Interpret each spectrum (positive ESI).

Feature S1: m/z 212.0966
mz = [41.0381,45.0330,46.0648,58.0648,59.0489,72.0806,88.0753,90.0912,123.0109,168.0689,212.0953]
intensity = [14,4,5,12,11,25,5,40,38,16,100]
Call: Composition C7H18NO4S+; not identified further. Likely class: Organic sulfonic acids and derivatives. Observed at 758 s.
Annotated peaks: 41.0381 C3H5+; 45.0330 C2H5O+; 46.0648 C2H8N+; 58.0648 C3H8N+; 59.0489 C3H7O+; 72.0806 C4H10N+; 88.0753 C4H10NO+; 90.0912 C4H12NO+; 123.0109 C3H7O3S+; 168.0689 C5H14NO3S+; 212.0953 precursor

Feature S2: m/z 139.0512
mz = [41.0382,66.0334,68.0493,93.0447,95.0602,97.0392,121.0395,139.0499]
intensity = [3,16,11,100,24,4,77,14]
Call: C6H6N2O2, seen as [M+H]+. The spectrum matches Urocanic acid, O=C(O)C=Cc1c[nH]cn1 (MSI level 2). Isomers are not excluded. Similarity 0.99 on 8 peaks. Observed at 763 s.
Annotated peaks: 41.0382 C3H5+; 66.0334 C4H4N+; 68.0493 C4H6N+; 93.0447 C5H5N2+; 95.0602 C5H7N2+; 97.0392 C4H5N2O+; 121.0395 C6H5N2O+; 139.0499 precursor

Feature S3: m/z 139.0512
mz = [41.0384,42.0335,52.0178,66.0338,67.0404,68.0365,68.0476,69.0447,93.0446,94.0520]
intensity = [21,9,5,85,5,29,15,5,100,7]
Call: [M+H]+, C6H6N2O2, O=C(O)C=Cc1c[nH]cn1, Urocanic acid [level 2]. Class: Organoheterocyclic compounds / Azoles. Observed at 763 s.
Annotated peaks: 41.0384 C3H5+; 42.0335 C2H4N+; 52.0178 C3H2N+; 66.0338 C4H4N+; 69.0447 C3H5N2+; 93.0446 C5H5N2+

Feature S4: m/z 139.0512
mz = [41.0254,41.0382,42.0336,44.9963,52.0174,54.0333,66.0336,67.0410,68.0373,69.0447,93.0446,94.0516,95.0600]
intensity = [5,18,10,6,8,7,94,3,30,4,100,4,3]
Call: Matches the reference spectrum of Urocanic acid. Formula C6H6N2O2, ion [M+H]+, structure c1[nH]cnc1C=CC(=O)O. Belongs to Azoles. Observed at 765 s.
Annotated peaks: 41.0382 C3H5+; 42.0336 C2H4N+; 44.9963 CHO2+; 52.0174 C3H2N+; 54.0333 C3H4N+; 66.0336 C4H4N+; 69.0447 C3H5N2+; 93.0446 C5H5N2+; 95.0600 C5H7N2+

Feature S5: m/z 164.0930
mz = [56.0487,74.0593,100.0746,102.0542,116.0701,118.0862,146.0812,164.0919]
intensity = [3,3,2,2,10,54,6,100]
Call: Bicine, C6H13NO4, [M+H]+, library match (level 2). SMILES O=C(O)CN(CCO)CCO. Belongs to Organic acids and derivatives > Carboxylic acids and derivatives. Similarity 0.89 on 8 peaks. Observed at 766 s.
Annotated peaks: 56.0487 C3H6N+; 74.0593 C3H8NO+; 100.0746 C5H10NO+; 102.0542 C4H8NO2+; 118.0862 C5H12NO2+; 146.0812 C6H12NO3+; 164.0919 precursor

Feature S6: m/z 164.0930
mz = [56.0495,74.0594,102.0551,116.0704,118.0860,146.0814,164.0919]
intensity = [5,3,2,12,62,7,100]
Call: Composition C6H14NO4+; not identified further. Likely class: Carboxylic acids and derivatives. Observed at 767 s.
Annotated peaks: 56.0495 C3H6N+; 74.0594 C3H8NO+; 116.0704 C5H10NO2+; 118.0860 C5H12NO2+; 146.0814 C6H12NO3+; 164.0919 precursor
Chance of each structure for C6H13NO4 [M+H]+: Bicine, O=C(O)CN(CCO)CCO, p=0.38; CC[N+]([O-])(CCO)CC(=O)O (in silico), p=0.08; something else, p=0.54

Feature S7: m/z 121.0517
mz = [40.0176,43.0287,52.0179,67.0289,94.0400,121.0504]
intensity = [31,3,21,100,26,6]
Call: C5H4N4, seen as [M+H]+. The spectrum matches Purine, c1ncc2nc[nH]c2n1 (MSI level 2). Class: Organoheterocyclic compounds > Imidazopyrimidines. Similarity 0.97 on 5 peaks. Observed at 772 s.
Annotated peaks: 40.0176 C2H2N+; 52.0179 C3H2N+; 67.0289 C3H3N2+; 94.0400 C4H4N3+; 121.0504 precursor

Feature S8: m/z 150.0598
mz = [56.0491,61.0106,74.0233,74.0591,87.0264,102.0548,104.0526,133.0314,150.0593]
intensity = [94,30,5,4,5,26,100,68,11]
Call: Neutral formula C5H11NO2S ([M+H]+); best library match Methionine, SMILES CSCCC(N)C(=O)O. Belongs to Organic acids and derivatives > Carboxylic acids and derivatives. Observed at 772 s.
Annotated peaks: 56.0491 C3H6N+; 61.0106 C2H5S+; 74.0233 C2H4NO2+; 74.0591 C3H8NO+; 87.0264 C4H7S+; 102.0548 C4H8NO2+; 104.0526 C4H10NS+; 133.0314 C5H9O2S+; 150.0593 precursor

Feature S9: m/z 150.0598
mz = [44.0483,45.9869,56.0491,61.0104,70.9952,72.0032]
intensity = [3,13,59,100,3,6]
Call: C5H11NO2S, seen as [M+H]+. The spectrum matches Methionine, CSCCC(N)C(=O)O (MSI level 2). (Organic acids and derivatives / Carboxylic acids and derivatives). Observed at 773 s.
Annotated peaks: 56.0491 C3H6N+; 61.0104 C2H5S+

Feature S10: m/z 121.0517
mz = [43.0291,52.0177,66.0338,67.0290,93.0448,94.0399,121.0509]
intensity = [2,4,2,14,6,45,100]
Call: [M+H]+, C5H4N4, c1ncc2nc[nH]c2n1, Purine [level 2] A positional isomer or stereoisomer could give the same spectrum. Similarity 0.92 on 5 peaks. Observed at 775 s.
Annotated peaks: 52.0177 C3H2N+; 67.0290 C3H3N2+; 94.0399 C4H4N3+; 121.0509 precursor

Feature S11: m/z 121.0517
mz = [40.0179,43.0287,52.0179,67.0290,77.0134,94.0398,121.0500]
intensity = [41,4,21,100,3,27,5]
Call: Neutral formula C5H4N4 ([M+H]+); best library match Purine, SMILES c1ncc2nc[nH]c2n1. Regioisomers cannot be ruled out by MS2. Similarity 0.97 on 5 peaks. Observed at 775 s.
Annotated peaks: 40.0179 C2H2N+; 52.0179 C3H2N+; 67.0290 C3H3N2+; 94.0398 C4H4N3+; 121.0500 precursor

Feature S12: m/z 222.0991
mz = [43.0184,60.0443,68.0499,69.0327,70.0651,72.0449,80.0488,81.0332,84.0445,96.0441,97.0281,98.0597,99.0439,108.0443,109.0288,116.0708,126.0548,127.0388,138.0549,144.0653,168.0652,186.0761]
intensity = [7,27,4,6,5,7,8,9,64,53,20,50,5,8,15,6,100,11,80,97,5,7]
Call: C8H16NO6+; most likely C8H15NO6 as [M+H]+. No structure assigned. Likely class: Organooxygen compounds. Observed at 780 s.
Annotated peaks: 43.0184 C2H3O+; 60.0443 C2H6NO+; 69.0327 C4H5O+; 70.0651 C4H8N+; 72.0449 C3H6NO+; 80.0488 C5H6N+; 81.0332 C5H5O+; 84.0445 C4H6NO+; 96.0441 C5H6NO+; 97.0281 C5H5O2+; 98.0597 C5H8NO+; 99.0439 C5H7O2+; 108.0443 C6H6NO+; 109.0288 C6H5O2+; 116.0708 C5H10NO2+; 126.0548 C6H8NO2+; 127.0388 C6H7O3+; 138.0549 C7H8NO2+; 144.0653 C6H10NO3+; 168.0652 C8H10NO3+; 186.0761 C8H12NO4+
Chance of each structure for C8H15NO6 [M+H]+: N-acetylglucosamine, CC(=O)NC1C(O)OC(CO)C(O)C1O, p=0.38; N-Acetyl-D-Mannosamine, CC(=O)NC(C=O)C(O)C(O)C(O)CO, p=0.11; CC(=O)NC(C(=O)C(O)CO)C(O)CO, p=0.04; something else, p=0.47

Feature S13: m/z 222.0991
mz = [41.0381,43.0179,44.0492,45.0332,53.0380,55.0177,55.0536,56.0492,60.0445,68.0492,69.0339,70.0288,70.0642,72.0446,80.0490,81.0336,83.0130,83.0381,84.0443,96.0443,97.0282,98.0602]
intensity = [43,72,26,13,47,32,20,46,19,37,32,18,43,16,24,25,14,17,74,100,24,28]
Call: C8H16NO6+; most likely C8H15NO6 as [M+H]+. No structure assigned. Observed at 780 s.
Annotated peaks: 41.0381 C3H5+; 43.0179 C2H3O+; 44.0492 C2H6N+; 45.0332 C2H5O+; 53.0380 C4H5+; 55.0177 C3H3O+; 55.0536 C4H7+; 56.0492 C3H6N+; 60.0445 C2H6NO+; 68.0492 C4H6N+; 69.0339 C4H5O+; 70.0288 C3H4NO+; 70.0642 C4H8N+; 72.0446 C3H6NO+; 80.0490 C5H6N+; 81.0336 C5H5O+; 83.0130 C4H3O2+; 84.0443 C4H6NO+; 96.0443 C5H6NO+; 97.0282 C5H5O2+; 98.0602 C5H8NO+
Chance of each structure for C8H15NO6 [M+H]+: N-Acetyl-D-Mannosamine, CC(=O)NC(C=O)C(O)C(O)C(O)CO, p=0.19; N-acetylglucosamine, CC(=O)NC1C(O)OC(CO)C(O)C1O, p=0.16; something else, p=0.65

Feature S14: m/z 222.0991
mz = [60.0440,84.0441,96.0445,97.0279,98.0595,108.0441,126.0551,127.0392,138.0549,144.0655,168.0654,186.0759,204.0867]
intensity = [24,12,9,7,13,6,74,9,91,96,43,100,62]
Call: Putatively N-acetylglucosamine (C8H15NO6, [M+H]+): C(O)C1OC(O)C(NC(C)=O)C(O)C1O Ambiguous: N-Acetyl-D-Mannosamine (CC(=O)NC(C=O)C(O)C(O)C(O)CO) fits too. (Organic oxygen compounds > Organooxygen compounds). Observed at 781 s.
Annotated peaks: 60.0440 C2H6NO+; 84.0441 C4H6NO+; 96.0445 C5H6NO+; 97.0279 C5H5O2+; 98.0595 C5H8NO+; 108.0441 C6H6NO+; 126.0551 C6H8NO2+; 127.0392 C6H7O3+; 138.0549 C7H8NO2+; 144.0655 C6H10NO3+; 168.0654 C8H10NO3+; 186.0759 C8H12NO4+; 204.0867 C8H14NO5+

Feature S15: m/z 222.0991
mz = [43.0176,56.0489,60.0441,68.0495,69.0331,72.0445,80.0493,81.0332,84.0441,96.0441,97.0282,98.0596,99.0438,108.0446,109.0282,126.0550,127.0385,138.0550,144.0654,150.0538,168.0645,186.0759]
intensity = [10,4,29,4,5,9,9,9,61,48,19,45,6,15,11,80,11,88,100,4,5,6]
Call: C8H16NO6+; most likely C8H15NO6 as [M+H]+. No structure assigned. Likely class: Organooxygen compounds. Observed at 781 s.
Annotated peaks: 43.0176 C2H3O+; 60.0441 C2H6NO+; 68.0495 C4H6N+; 69.0331 C4H5O+; 72.0445 C3H6NO+; 80.0493 C5H6N+; 81.0332 C5H5O+; 84.0441 C4H6NO+; 96.0441 C5H6NO+; 97.0282 C5H5O2+; 98.0596 C5H8NO+; 99.0438 C5H7O2+; 108.0446 C6H6NO+; 109.0282 C6H5O2+; 126.0550 C6H8NO2+; 127.0385 C6H7O3+; 138.0550 C7H8NO2+; 144.0654 C6H10NO3+; 168.0645 C8H10NO3+; 186.0759 C8H12NO4+
Chance of each structure for C8H15NO6 [M+H]+: N-acetylglucosamine, CC(=O)NC1C(O)OC(CO)C(O)C1O, p=0.38; N-Acetyl-D-Mannosamine, CC(=O)NC(C=O)C(O)C(O)C(O)CO, p=0.11; CC(=O)NC(C(=O)C(O)CO)C(O)CO, p=0.04; something else, p=0.47

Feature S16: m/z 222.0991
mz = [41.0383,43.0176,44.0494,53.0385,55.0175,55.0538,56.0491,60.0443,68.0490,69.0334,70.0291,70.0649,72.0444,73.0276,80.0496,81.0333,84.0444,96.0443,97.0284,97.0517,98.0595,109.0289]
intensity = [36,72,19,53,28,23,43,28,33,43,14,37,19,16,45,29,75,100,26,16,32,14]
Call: C8H16NO6+; most likely C8H15NO6 as [M+H]+. No structure assigned. Likely class: Organooxygen compounds. Observed at 782 s.
Annotated peaks: 41.0383 C3H5+; 43.0176 C2H3O+; 44.0494 C2H6N+; 53.0385 C4H5+; 55.0175 C3H3O+; 55.0538 C4H7+; 56.0491 C3H6N+; 60.0443 C2H6NO+; 68.0490 C4H6N+; 69.0334 C4H5O+; 70.0291 C3H4NO+; 70.0649 C4H8N+; 72.0444 C3H6NO+; 73.0276 C3H5O2+; 80.0496 C5H6N+; 81.0333 C5H5O+; 84.0444 C4H6NO+; 96.0443 C5H6NO+; 97.0284 C5H5O2+; 98.0595 C5H8NO+; 109.0289 C6H5O2+
Chance of each structure for C8H15NO6 [M+H]+: N-Acetyl-D-Mannosamine, CC(=O)NC(C=O)C(O)C(O)C(O)CO, p=0.19; N-acetylglucosamine, CC(=O)NC1C(O)OC(CO)C(O)C1O, p=0.16; something else, p=0.65

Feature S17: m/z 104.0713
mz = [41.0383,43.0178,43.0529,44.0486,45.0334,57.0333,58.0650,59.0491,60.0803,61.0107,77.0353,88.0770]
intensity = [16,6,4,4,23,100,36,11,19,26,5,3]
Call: Level 3: C4H9NO2 | [M+H]+ | 3-aminoisobutanoic acid or isomer | CC(CN)C(=O)O. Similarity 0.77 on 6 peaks. Observed at 783 s.
Annotated peaks: 41.0383 C3H5+; 45.0334 C2H5O+; 57.0333 C3H5O+; 58.0650 C3H8N+; 59.0491 C3H7O+

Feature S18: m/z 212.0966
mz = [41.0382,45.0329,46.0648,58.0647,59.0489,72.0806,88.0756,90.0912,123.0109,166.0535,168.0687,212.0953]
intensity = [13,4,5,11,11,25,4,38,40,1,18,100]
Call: Composition C7H18NO4S+; not identified further. Observed at 785 s.
Annotated peaks: 41.0382 C3H5+; 45.0329 C2H5O+; 46.0648 C2H8N+; 58.0647 C3H8N+; 59.0489 C3H7O+; 72.0806 C4H10N+; 88.0756 C4H10NO+; 90.0912 C4H12NO+; 123.0109 C3H7O3S+; 168.0687 C5H14NO3S+; 212.0953 precursor

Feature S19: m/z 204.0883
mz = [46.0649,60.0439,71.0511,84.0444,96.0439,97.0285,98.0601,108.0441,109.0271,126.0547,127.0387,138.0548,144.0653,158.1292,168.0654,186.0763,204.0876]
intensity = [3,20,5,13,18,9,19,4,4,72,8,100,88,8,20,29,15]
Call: N-acetylglucosamine, C8H15NO6, [M+H-H2O]+, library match (level 2). SMILES CC(=O)NC1C(O)OC(CO)C(O)C1O Could also be N-Acetyl-D-Mannosamine (CC(=O)NC(C=O)C(O)C(O)C(O)CO). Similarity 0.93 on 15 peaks. Observed at 786 s.
Annotated peaks: 60.0439 C2H6NO+; 84.0444 C4H6NO+; 96.0439 C5H6NO+; 97.0285 C5H5O2+; 98.0601 C5H8NO+; 108.0441 C6H6NO+; 126.0547 C6H8NO2+; 127.0387 C6H7O3+; 138.0548 C7H8NO2+; 144.0653 C6H10NO3+; 168.0654 C8H10NO3+; 186.0763 C8H12NO4+; 204.0876 precursor

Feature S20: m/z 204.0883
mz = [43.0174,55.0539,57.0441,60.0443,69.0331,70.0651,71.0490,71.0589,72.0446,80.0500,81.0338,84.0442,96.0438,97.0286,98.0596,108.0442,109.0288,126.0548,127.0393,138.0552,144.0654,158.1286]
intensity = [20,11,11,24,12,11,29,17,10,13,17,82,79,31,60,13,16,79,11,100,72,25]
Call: [M+H-H2O]+, C8H15NO6, CC(=O)NC1C(O)OC(CO)C(O)C1O, N-acetylglucosamine [level 2] The spectrum does not separate it from N-Acetyl-D-Mannosamine (CC(=O)NC(C=O)C(O)C(O)C(O)CO). Belongs to Organooxygen compounds. Observed at 786 s.
Annotated peaks: 43.0174 C2H3O+; 55.0539 C4H7+; 60.0443 C2H6NO+; 69.0331 C4H5O+; 70.0651 C4H8N+; 71.0490 C4H7O+; 72.0446 C3H6NO+; 80.0500 C5H6N+; 81.0338 C5H5O+; 84.0442 C4H6NO+; 96.0438 C5H6NO+; 97.0286 C5H5O2+; 98.0596 C5H8NO+; 108.0442 C6H6NO+; 109.0288 C6H5O2+; 126.0548 C6H8NO2+; 127.0393 C6H7O3+; 138.0552 C7H8NO2+; 144.0654 C6H10NO3+

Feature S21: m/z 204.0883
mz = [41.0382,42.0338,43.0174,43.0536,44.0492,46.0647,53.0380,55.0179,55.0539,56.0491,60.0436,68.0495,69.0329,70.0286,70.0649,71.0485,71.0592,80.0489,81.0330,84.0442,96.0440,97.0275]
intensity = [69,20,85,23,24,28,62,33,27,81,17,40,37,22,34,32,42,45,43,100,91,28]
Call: Composition C8H14NO5+; not identified further. Observed at 787 s.
Annotated peaks: 41.0382 C3H5+; 42.0338 C2H4N+; 43.0174 C2H3O+; 43.0536 C3H7+; 44.0492 C2H6N+; 46.0647 C2H8N+; 53.0380 C4H5+; 55.0179 C3H3O+; 55.0539 C4H7+; 56.0491 C3H6N+; 60.0436 C2H6NO+; 68.0495 C4H6N+; 69.0329 C4H5O+; 70.0286 C3H4NO+; 70.0649 C4H8N+; 71.0485 C4H7O+; 80.0489 C5H6N+; 81.0330 C5H5O+; 84.0442 C4H6NO+; 96.0440 C5H6NO+; 97.0275 C5H5O2+

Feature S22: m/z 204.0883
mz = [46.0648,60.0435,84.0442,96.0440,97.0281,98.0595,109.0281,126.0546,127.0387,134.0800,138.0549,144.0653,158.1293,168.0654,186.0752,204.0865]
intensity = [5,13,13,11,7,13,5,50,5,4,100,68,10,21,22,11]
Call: Putatively N-acetylglucosamine (C8H15NO6, [M+H-H2O]+): CC(=O)NC1C(O)OC(CO)C(O)C1O Alternative with the same formula: N-Acetyl-D-Mannosamine (CC(=O)NC(C=O)C(O)C(O)C(O)CO). Compound class: Organooxygen compounds. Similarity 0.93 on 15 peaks. Observed at 792 s.
Annotated peaks: 60.0435 C2H6NO+; 84.0442 C4H6NO+; 96.0440 C5H6NO+; 97.0281 C5H5O2+; 98.0595 C5H8NO+; 109.0281 C6H5O2+; 126.0546 C6H8NO2+; 127.0387 C6H7O3+; 138.0549 C7H8NO2+; 144.0653 C6H10NO3+; 168.0654 C8H10NO3+; 186.0752 C8H12NO4+; 204.0865 precursor

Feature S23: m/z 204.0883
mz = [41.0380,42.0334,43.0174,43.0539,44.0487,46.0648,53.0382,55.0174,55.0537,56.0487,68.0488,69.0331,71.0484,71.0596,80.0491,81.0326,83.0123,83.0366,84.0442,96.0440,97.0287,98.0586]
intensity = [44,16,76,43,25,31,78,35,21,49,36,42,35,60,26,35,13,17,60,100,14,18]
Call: Composition C8H14NO5+; not identified further. Observed at 793 s.
Annotated peaks: 41.0380 C3H5+; 42.0334 C2H4N+; 43.0174 C2H3O+; 43.0539 C3H7+; 44.0487 C2H6N+; 46.0648 C2H8N+; 53.0382 C4H5+; 55.0174 C3H3O+; 55.0537 C4H7+; 56.0487 C3H6N+; 68.0488 C4H6N+; 69.0331 C4H5O+; 71.0484 C4H7O+; 80.0491 C5H6N+; 81.0326 C5H5O+; 83.0123 C4H3O2+; 84.0442 C4H6NO+; 96.0440 C5H6NO+; 97.0287 C5H5O2+

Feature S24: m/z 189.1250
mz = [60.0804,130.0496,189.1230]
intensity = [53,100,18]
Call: Composition C8H17N2O3+; not identified further. Observed at 796 s.
Annotated peaks: 60.0804 C3H10N+; 130.0496 C5H8NO3+; 189.1230 precursor
Chance of each structure for C8H16N2O3 [M+H]+: DIBOA tetrahexose, C[N+](C)(C)C(CCC(N)=O)C(=O)[O-], p=0.23; (3-carboxy-2-formamidopropyl)-trimethylazanium, C[N+](C)(C)CC(CC(=O)[O-])NC=O, p=0.04; something else, p=0.73

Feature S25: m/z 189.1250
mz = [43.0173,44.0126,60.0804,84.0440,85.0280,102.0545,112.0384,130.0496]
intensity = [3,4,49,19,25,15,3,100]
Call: Composition C8H17N2O3+; not identified further. Observed at 796 s.
Annotated peaks: 60.0804 C3H10N+; 84.0440 C4H6NO+; 85.0280 C4H5O2+; 102.0545 C4H8NO2+; 130.0496 C5H8NO3+
Chance of each structure: DIBOA tetrahexose, C[N+](C)(C)C(CCC(N)=O)C(=O)[O-] as [M]+, p=0.30; C[N+](C)(C)CC(CC(N)=O)C(=O)O as [M]+ (in silico), p=0.04; something else, p=0.66

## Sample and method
Species: Mus musculus
Mass spectrometer: Agilent 6545 series quadrupole
Preparation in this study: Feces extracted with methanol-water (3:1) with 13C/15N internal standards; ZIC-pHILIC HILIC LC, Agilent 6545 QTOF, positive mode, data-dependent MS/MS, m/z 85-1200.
Material: feces
Time: day 6
Strain: C57BL/6
Mouse group: B
Study: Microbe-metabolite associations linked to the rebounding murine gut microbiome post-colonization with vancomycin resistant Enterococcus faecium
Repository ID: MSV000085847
